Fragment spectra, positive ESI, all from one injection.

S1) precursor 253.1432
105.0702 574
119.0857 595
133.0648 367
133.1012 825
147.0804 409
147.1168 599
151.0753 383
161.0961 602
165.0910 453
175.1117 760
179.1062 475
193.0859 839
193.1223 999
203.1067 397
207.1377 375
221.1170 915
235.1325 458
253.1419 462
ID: Ion formula C14H21O4+; adduct and structure open. RT 7.7 min.

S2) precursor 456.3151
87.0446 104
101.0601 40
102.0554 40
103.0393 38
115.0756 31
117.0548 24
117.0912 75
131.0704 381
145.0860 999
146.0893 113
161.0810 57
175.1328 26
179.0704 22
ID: Main product ions: 145.0860 C7H13O3+, 131.0704 C6H11O3+. C21H46NO9+; most likely C21H42O9 as [M+NH4]+. No structure assigned. RT 7.7 min.

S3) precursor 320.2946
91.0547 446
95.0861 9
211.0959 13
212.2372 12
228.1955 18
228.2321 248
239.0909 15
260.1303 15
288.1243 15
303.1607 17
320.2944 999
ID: Ion formula C21H38NO+; adduct and structure open. RT 7.8 min.
Possible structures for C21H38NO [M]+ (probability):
  benzyl-(2-hydroxydodecyl)-dimethylazanium, CCCCCCCCCCC(O)C[N+](C)(C)Cc1ccccc1, p=0.18
  benzyl-(12-hydroxydodecyl)-dimethylazanium, C[N+](C)(CCCCCCCCCCCCO)Cc1ccccc1, p=0.12
  benzyl-(11-hydroxydodecyl)-dimethylazanium, CC(O)CCCCCCCCCC[N+](C)(C)Cc1ccccc1, p=0.05
  none of these, p=0.65

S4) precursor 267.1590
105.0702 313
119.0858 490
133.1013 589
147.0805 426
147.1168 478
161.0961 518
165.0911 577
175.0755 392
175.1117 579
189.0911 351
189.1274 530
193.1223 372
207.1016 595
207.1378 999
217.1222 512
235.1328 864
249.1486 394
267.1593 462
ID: Ion formula C15H23O4+; adduct and structure open. RT 7.8 min.

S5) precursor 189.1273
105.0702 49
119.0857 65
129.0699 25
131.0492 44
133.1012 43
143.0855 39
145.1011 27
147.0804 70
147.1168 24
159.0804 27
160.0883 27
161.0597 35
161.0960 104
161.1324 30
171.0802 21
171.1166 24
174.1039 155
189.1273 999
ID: Ion formula C13H17O+; adduct and structure open. RT 7.9 min.

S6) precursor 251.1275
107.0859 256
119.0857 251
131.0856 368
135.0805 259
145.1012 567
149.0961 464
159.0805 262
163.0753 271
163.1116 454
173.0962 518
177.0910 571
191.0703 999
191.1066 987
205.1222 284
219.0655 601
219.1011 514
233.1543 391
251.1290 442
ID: Ion formula C14H19O4+; adduct and structure open. RT 7.9 min.

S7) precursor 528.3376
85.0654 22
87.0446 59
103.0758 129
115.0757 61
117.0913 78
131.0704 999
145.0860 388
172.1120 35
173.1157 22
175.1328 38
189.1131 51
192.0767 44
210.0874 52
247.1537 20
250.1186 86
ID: Peaks explained: 145.0860 C7H13O3+, 131.0704 C6H11O3+, 117.0913 C6H13O2+, 103.0758 C5H11O2+. C24H50NO11+; most likely C24H46O11 as [M+NH4]+. No structure assigned. RT 8.0 min.

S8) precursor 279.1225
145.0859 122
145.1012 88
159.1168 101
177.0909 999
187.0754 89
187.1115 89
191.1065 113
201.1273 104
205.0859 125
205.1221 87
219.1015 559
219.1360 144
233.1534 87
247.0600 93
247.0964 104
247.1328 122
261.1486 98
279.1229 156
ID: Peaks explained: 247.0964 C14H15O4+, 219.1015 C13H15O3+, 205.0859 C12H13O3+, 191.1065 C12H15O2+, 177.0909 C11H13O2+, 145.0859 C7H13O3+. Ion formula C15H19O5+; adduct and structure open. RT 8.0 min.

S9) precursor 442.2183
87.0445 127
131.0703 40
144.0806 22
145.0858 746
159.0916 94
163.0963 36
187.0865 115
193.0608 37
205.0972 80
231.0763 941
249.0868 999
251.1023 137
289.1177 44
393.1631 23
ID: Unknown. RT 8.2 min.

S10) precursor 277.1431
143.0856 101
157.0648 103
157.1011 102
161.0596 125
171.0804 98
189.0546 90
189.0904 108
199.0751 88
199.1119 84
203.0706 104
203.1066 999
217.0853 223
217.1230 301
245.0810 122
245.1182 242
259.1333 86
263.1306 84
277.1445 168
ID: Ion formula C16H21O4+; adduct and structure open. RT 8.2 min.

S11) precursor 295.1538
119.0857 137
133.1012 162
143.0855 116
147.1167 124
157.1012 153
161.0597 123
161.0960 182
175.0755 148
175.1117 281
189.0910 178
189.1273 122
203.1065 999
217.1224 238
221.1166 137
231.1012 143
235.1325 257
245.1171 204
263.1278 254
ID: Fragment formulas: 263.1278 C15H19O4+, 217.1224 C14H17O2+, 203.1065 C13H15O2+, 175.1117 C12H15O+. Ion formula C16H23O5+; adduct and structure open. RT 8.2 min.

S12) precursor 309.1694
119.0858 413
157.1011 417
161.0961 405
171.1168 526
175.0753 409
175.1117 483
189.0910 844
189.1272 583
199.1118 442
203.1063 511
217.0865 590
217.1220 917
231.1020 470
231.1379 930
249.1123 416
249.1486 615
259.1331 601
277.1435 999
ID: Fragments: 277.1435 C16H21O4+, 259.1331 C16H19O3+, 249.1486 C15H21O3+, 231.1379 C15H19O2+, 217.1220 C14H17O2+, 189.0910 C12H13O2+. Ion formula C17H25O5+; adduct and structure open. RT 8.2 min.

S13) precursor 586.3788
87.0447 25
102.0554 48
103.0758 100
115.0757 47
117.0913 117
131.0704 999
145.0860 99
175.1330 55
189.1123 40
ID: Main product ions: 145.0860 C7H13O3+, 131.0704 C6H11O3+, 117.0913 C6H13O2+, 103.0758 C5H11O2+. C27H56NO12+; most likely C27H52O12 as [M+NH4]+. No structure assigned. Likely class: Carboxylic acids and derivatives. RT 8.3 min.

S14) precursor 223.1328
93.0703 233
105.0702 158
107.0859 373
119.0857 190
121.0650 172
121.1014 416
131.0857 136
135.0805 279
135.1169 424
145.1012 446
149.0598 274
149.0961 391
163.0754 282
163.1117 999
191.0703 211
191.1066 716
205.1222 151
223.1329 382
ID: Ion formula C13H19O3+; adduct and structure open. RT 8.3 min.

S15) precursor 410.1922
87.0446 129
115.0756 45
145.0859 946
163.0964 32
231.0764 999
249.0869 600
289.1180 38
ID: Unknown. RT 8.4 min.

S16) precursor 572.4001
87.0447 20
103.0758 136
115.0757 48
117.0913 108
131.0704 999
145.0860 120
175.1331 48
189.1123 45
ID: Peaks explained: 175.1331 C9H19O3+, 145.0860 C7H13O3+, 131.0704 C6H11O3+, 117.0913 C6H13O2+, 115.0757 C6H11O2+, 103.0758 C5H11O2+. C27H58NO11+; most likely C27H54O11 as [M+NH4]+. No structure assigned. Likely class: Organooxygen compounds. RT 8.4 min.
Possible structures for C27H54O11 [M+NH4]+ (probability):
  CC(O)COC(C)COC(C)COC(C)COC(C)COC(C)COC(C)COC(C)COC(C)C(=O)O (in silico), p=0.21
  CC(O)COC(C)COC(C)COC(C)C(=O)OC(C)COC(C)COC(C)COC(C)COC(C)CO, p=0.06
  CC(O)COC(C)COC(C)COC(C)COC(C)COC(C)COC(C)COC(C)COCCC(=O)O, p=0.04
  none of these, p=0.69

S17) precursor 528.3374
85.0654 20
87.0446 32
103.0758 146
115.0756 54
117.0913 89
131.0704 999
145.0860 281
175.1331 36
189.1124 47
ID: C24H50NO11+; most likely C24H46O11 as [M+NH4]+. No structure assigned. RT 8.4 min.

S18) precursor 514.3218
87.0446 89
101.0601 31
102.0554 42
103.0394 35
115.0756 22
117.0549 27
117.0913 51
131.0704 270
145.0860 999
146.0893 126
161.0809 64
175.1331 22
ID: Fragments: 145.0860 C7H13O3+, 131.0704 C6H11O3+. C23H48NO11+; most likely C23H44O11 as [M+NH4]+. No structure assigned. RT 8.4 min.
Possible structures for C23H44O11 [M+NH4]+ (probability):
  C=COCCOCCOCCOCCOCCOCCOCCOCCOCCC(=O)OCC, p=0.17
  C=CCOCCOCCOCCOCCOCCOCCOCCOCCOCCC(=O)OC, p=0.04
  none of these, p=0.79

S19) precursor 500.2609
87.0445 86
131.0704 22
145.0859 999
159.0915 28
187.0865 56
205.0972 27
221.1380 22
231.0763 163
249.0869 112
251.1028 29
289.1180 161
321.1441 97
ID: No annotation. RT 8.8 min.

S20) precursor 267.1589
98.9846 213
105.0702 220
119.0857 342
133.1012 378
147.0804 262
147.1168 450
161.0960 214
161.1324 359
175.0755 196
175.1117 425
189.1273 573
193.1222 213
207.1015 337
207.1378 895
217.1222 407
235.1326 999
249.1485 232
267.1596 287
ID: Fragments: 235.1326 C14H19O3+, 217.1222 C14H17O2+, 207.1378 C13H19O2+, 189.1273 C13H17O+, 175.1117 C12H15O+, 147.1168 C11H15+. Ion formula C15H23O4+; adduct and structure open. RT 8.9 min.

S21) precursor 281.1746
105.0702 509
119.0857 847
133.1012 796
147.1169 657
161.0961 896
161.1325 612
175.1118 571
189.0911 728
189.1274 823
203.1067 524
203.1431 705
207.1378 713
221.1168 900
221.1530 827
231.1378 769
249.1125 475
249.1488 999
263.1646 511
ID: Assigned ions: 249.1488 C15H21O3+, 231.1378 C15H19O2+, 189.1274 C13H17O+, 161.0961 C11H13O+, 133.1012 C10H13+, 119.0857 C9H11+. Ion formula C16H25O4+; adduct and structure open. RT 8.9 min.

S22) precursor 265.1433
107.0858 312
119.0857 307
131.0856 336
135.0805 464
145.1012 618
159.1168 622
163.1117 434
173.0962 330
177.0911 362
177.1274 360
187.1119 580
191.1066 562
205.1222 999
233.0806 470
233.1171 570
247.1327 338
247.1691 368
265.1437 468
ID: Ion formula C15H21O4+; adduct and structure open. RT 8.9 min.

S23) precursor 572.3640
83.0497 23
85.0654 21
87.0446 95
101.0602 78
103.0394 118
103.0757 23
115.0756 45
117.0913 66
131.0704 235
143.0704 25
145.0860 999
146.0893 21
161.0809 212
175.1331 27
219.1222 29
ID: C26H54NO12+; most likely C26H50O12 as [M+NH4]+. No structure assigned. RT 9.0 min.
Possible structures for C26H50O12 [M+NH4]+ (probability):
  C=CCOCCOCCOCCOCCOCCOCCOCCOCCOCCOCCC(=O)OCC, p=0.11
  CCOC(=O)CCOCCOCCOCCOCCOCCOCCOCCOCCC(=O)OC(C)(C)C, p=0.05
  none of these, p=0.84

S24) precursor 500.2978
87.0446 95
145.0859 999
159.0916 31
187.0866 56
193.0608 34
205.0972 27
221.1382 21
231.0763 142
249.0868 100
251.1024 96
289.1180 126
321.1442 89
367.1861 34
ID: No annotation. RT 9.0 min.

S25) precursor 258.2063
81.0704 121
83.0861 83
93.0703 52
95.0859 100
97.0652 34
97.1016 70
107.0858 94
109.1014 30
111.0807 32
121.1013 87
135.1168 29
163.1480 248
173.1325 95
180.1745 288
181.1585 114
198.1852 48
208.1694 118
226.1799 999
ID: C14H28NO3+; most likely C14H27NO3 as [M+H]+. No structure assigned. Likely class: Fatty Acyls. RT 9.0 min.
Possible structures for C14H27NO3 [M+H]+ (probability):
  COC(=O)CCCCCCCCCCCC(N)=O (in silico), p=0.09
  14-amino-14-oxotetradecanoic acid, NC(=O)CCCCCCCCCCCCC(=O)O (in silico), p=0.03
  none of these, p=0.88

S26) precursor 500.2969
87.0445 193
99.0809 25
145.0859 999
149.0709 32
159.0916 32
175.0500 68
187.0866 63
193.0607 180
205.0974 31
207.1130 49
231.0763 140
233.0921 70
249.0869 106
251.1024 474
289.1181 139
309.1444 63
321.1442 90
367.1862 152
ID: No annotation. RT 9.1 min.

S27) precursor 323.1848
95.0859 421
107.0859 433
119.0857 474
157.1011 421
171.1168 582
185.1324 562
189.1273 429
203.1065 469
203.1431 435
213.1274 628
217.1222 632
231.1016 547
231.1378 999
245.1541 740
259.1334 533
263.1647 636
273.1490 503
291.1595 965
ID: Assigned ions: 291.1595 C17H23O4+, 263.1647 C16H23O3+, 245.1541 C16H21O2+, 231.1378 C15H19O2+, 217.1222 C14H17O2+, 213.1274 C15H17O+. Ion formula C18H27O5+; adduct and structure open. RT 9.3 min.

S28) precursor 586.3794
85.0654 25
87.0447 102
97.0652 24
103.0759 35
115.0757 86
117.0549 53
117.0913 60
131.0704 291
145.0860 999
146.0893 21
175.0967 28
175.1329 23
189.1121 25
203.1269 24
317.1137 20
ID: C27H56NO12+; most likely C27H52O12 as [M+NH4]+. No structure assigned. RT 9.3 min.

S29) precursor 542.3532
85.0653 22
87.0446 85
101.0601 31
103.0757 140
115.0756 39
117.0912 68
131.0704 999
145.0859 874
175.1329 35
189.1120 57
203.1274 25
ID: Fragments: 145.0859 C7H13O3+, 131.0704 C6H11O3+. C25H52NO11+; most likely C25H48O11 as [M+NH4]+. No structure assigned. RT 9.3 min.

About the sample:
Source given for the study: environmental samples
Instrument: Q Exactive
Preparation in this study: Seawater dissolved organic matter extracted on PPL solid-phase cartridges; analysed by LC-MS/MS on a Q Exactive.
Setting: coastal survey (MBHUI)
Extract: PPL solid phase extraction
Material: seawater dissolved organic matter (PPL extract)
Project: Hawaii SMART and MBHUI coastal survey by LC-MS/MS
Keywords: DOM, Hawaii, Non-targeted LC-MS/MS
MassIVE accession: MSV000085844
